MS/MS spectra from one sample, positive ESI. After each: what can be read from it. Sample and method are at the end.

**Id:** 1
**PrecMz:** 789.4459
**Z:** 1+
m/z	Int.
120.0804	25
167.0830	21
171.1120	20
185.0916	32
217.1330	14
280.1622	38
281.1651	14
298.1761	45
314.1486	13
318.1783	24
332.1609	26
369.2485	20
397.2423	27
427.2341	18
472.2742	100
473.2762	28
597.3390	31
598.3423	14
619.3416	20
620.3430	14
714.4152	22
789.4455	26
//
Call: C38H61N8O10+; most likely C38H60N8O10 as [M+H]+. No structure assigned. Class: Polypeptides. Eluted at 4.8 min.
Peaks:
- 171.1120: C8H15N2O2+
- 185.0916: C8H13N2O3+
- 217.1330: C13H17N2O+
- 314.1486: C17H20N3O3+
- 318.1783: C17H24N3O3+
- 472.2742: C21H38N5O7+
- 714.4152: C36H56N7O8+
- 789.4455: C38H61N8O10+ precursor

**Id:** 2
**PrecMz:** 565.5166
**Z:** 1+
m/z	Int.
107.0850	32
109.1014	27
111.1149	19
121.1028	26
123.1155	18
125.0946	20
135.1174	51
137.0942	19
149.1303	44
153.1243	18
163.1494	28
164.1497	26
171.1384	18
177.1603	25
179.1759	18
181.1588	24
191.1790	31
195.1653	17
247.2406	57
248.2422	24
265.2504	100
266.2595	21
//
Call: Ion formula C36H69O4+; adduct and structure open. Class: Fatty Acyls. Eluted at 11.6 min.
Peaks:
- 107.0850: C8H11+
- 109.1014: C8H13+
- 123.1155: C9H15+
- 125.0946: C8H13O+
- 137.0942: C9H13O+
- 171.1384: C10H19O2+
- 181.1588: C12H21O+
- 191.1790: C14H23+
- 247.2406: C18H31+
- 265.2504: C18H33O+

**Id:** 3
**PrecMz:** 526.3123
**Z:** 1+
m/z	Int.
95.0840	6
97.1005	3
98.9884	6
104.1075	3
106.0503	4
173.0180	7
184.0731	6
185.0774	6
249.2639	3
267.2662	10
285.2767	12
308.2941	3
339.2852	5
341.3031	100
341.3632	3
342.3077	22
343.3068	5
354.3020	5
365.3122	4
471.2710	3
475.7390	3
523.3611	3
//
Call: Ion formula C24H49NO9P+; adduct and structure open. Class: Glycerophospholipids. Eluted at 9.2 min.
Peaks:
- 95.0840: C7H11+
- 106.0503: C3H8NO3+
- 184.0731: C5H15NO4P+
- 267.2662: C18H35O+
- 285.2767: C18H37O2+
- 339.2852: C21H39O3+
- 341.3031: C21H41O3+

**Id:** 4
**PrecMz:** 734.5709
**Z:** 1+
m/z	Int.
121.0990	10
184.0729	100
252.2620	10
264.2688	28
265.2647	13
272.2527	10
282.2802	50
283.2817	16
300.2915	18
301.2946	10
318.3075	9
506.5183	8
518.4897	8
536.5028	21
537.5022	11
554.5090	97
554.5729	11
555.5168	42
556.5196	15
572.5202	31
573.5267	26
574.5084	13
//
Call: [M+H]+ of PC 32:0, C40H80NO8P (rule-based lipid annotation). Sum composition; the individual chains are not resolved. Eluted at 12.4 min.
Peaks:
- 184.0729: C5H15NO4P+
- 264.2688: C18H34N+
- 518.4897: C34H64NO2+
- 536.5028: C34H66NO3+
- 537.5022: C38H65O+
- 554.5090: C34H68NO4+
- 572.5202: C34H70NO5+

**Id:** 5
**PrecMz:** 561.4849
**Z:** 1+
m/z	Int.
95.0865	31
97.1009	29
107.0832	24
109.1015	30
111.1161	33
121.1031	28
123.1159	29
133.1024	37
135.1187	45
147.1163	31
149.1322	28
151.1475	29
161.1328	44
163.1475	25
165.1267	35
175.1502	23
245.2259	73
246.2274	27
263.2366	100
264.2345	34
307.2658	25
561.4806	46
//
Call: Ion formula C36H65O4+; adduct and structure open. Class: Fatty Acyls. Eluted at 11.0 min.
Peaks:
- 97.1009: C7H13+
- 109.1015: C8H13+
- 111.1161: C8H15+
- 123.1159: C9H15+
- 147.1163: C11H15+
- 149.1322: C11H17+
- 151.1475: C11H19+
- 161.1328: C12H17+
- 163.1475: C12H19+
- 165.1267: C11H17O+
- 245.2259: C18H29+
- 263.2366: C18H31O+
- 561.4806: C36H65O4+ precursor

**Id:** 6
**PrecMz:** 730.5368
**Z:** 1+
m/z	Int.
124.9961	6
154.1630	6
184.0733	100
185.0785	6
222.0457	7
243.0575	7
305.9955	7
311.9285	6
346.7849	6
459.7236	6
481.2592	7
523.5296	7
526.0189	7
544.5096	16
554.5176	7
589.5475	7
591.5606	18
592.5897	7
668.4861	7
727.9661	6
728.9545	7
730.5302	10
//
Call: phosphatidylcholine; PC 32:2; C40H76NO8P; [M+H]+. Eluted at 12.9 min.

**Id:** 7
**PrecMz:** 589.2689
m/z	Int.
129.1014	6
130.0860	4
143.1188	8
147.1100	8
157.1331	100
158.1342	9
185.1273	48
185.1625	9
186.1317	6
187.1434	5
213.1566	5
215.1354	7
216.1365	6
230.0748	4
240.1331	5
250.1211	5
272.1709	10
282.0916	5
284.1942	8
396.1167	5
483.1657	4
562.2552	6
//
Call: Unknown. Eluted at 3.4 min.

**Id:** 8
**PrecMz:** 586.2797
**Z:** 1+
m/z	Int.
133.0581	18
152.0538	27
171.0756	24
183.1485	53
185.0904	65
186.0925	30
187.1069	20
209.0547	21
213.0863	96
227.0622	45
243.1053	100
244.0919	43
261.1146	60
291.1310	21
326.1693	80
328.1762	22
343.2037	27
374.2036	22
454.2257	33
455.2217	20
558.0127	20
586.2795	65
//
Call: C24H40N7O10+; most likely C24H39N7O10 as [M+H]+. No structure assigned. Class: Polypeptides. Eluted at 0.6 min.
Peaks:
- 152.0538: C4H10NO5+
- 171.0756: C7H11N2O3+
- 183.1485: C10H19N2O+
- 185.0904: C8H13N2O3+
- 187.1069: C8H15N2O3+
- 326.1693: C15H24N3O5+
- 343.2037: C13H31N2O8+
- 586.2795: C24H40N7O10+ precursor
Candidates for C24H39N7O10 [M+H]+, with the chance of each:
- CC(C)CC(NC(=O)C1CCCN1C(=O)C(N)CC(=O)O)C(=O)NC(CCC(N)=O)C(=O)NC(CC(N)=O)C(=O)O (in silico) 0.12
- other 0.88

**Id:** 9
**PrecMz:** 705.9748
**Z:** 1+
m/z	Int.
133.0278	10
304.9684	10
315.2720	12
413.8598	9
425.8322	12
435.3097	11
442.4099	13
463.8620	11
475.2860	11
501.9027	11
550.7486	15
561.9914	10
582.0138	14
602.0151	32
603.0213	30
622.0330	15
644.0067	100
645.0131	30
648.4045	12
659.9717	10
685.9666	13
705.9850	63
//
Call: Level 4: C19H22FNO20S2 | [M+K]+. Eluted at 0.1 min.
Peaks:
- 602.0151: C17H22FKNO17S+
- 603.0213: C17H21FKO20+
- 622.0330: C18H21FNO20S+
- 644.0067: C19H22FKO19S+•
- 659.9717: C18H20FKNO18S2+
- 685.9666: C19H21KNO20S2+

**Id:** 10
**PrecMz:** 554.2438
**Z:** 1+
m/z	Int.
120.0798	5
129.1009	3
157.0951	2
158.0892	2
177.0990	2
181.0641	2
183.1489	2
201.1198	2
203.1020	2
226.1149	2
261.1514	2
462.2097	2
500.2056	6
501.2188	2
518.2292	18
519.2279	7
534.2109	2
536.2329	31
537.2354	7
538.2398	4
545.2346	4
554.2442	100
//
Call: Precursor ion composition C27H34FN7O3P+; no structure assigned. Eluted at 5.0 min.

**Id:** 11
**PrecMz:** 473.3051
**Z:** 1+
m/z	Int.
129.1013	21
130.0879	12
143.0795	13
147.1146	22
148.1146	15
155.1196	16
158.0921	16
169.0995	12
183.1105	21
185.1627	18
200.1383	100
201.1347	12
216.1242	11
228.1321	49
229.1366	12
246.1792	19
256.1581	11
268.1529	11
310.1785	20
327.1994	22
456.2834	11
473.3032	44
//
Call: C21H41N6O6+; most likely C21H40N6O6 as [M+H]+. No structure assigned. Class: Polypeptides. Eluted at 0.6 min.
Peaks:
- 158.0921: C6H12N3O2+
- 169.0995: C13H13+
- 200.1383: C9H18N3O2+
- 216.1242: C11H14N5+
- 228.1321: C10H18N3O3+
- 246.1792: C11H24N3O3+
- 268.1529: C14H22NO4+
- 473.3032: C21H41N6O6+ precursor
Candidates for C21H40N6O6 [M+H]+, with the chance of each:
- CC(C)CC(NC(=O)C(N)CC(N)=O)C(=O)NC(C(=O)NC(CCCCN)C(=O)O)C(C)C (in silico) 0.08
- CCC(C)C(NC(=O)C(N)CC(N)=O)C(=O)NC(C(=O)NC(CCCCN)C(=O)O)C(C)C (in silico) 0.06
- other 0.86

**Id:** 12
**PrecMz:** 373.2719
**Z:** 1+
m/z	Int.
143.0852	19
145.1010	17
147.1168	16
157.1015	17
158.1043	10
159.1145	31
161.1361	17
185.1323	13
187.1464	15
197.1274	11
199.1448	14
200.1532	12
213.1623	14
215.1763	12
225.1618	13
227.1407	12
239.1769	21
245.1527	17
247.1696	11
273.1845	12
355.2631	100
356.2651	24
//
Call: [M+H-2H2O]+ of C24H40O5: cholic acid, CC(CCC(=O)O)C1CCC2C3C(O)CC4CC(O)CCC4(C)C3CC(O)C12C, or an isomer much like it. Class: Steroids and steroid derivatives. Eluted at 6.8 min.
Peaks:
- 143.0852: C11H11+
- 145.1010: C11H13+
- 147.1168: C11H15+
- 157.1015: C12H13+
- 185.1323: C14H17+
- 187.1464: C14H19+
- 213.1623: C16H21+
- 225.1618: C17H21+
- 227.1407: C16H19O+
- 239.1769: C18H23+
- 245.1527: C16H21O2+
- 247.1696: C16H23O2+
- 273.1845: C18H25O2+
- 355.2631: C24H35O2+
Candidates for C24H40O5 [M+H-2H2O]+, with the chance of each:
- cholic acid, CC(CCC(=O)O)C1CCC2C3C(O)CC4CC(O)CCC4(C)C3CC(O)C12C 0.30
- 3alpha,12alpha,15alpha-Trihydroxy-5beta-cholan-24-oic Acid, CC(CCC(=O)O)C1CC(O)C2C3CCC4CC(O)CCC4(C)C3CC(O)C12C 0.05
- CC(CCC(=O)O)C1CC2C3C(O)CC4CC(O)CCC4(C)C3CC(O)C2(C)C1 0.05
- Cygnocholic acid, CC(CCC(=O)O)C1CC(O)C2C3C(O)CC4CC(O)CCC4(C)C3CCC12C 0.04
- CC(CCC(=O)O)C1CCC2C3CCC4(O)CC(O)CCC4(C)C3CC(O)C12C 0.04
- other 0.52

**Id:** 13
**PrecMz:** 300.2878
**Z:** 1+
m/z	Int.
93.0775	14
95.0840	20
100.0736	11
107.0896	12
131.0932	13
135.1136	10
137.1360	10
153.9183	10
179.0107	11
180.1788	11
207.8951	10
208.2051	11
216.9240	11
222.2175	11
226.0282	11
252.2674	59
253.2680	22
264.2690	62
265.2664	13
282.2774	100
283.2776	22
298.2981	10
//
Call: Ion formula C18H38NO2+; adduct and structure open. Eluted at 8.2 min.
Peaks:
- 95.0840: C7H11+
- 252.2674: C17H34N+
- 264.2690: C18H34N+
- 282.2774: C18H36NO+

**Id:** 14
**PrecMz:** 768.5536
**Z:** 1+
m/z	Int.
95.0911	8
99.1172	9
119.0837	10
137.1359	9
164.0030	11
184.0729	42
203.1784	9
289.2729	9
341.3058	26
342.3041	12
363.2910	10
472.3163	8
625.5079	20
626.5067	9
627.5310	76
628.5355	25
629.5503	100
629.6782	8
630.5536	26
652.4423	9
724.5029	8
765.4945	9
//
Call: Ion formula C43H79NO8P+; adduct and structure open. Class: Glycerophospholipids. Eluted at 13.9 min.
Peaks:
- 99.1172: C7H15+
- 119.0837: C9H11+
- 184.0729: C5H15NO4P+
- 203.1784: C15H23+
- 289.2729: C17H37O3+
- 363.2910: C26H37N+•
- 472.3163: C25H47NO5P+
- 627.5310: C41H71O4+
- 629.5503: C41H73O4+

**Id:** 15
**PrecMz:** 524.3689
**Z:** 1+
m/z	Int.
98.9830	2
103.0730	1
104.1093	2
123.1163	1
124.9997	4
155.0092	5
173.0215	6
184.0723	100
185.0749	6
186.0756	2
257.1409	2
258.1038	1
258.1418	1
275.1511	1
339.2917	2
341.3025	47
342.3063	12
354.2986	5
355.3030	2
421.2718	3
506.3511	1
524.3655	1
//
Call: Ion formula C26H55NO7P+; adduct and structure open. Eluted at 9.3 min.
Peaks:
- 155.0092: C3H8O5P+
- 184.0723: C5H15NO4P+
- 341.3025: C21H41O3+
- 354.2986: C21H40NO3+
- 524.3655: C26H55NO7P+ precursor

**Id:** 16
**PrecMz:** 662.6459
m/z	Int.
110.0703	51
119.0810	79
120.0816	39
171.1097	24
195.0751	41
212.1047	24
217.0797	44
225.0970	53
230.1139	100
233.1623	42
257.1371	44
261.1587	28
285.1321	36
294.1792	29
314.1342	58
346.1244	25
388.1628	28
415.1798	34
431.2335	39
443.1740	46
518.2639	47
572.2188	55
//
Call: Not annotated. Eluted at 5.1 min.

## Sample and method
Species: Mus musculus
Acquired on: maXis
Preparation in this study: Aqueous and organic extraction fractions; LC-MS on a Bruker maXis QTOF.
Extract: aqueous
Data set: Mouse dataset
Repository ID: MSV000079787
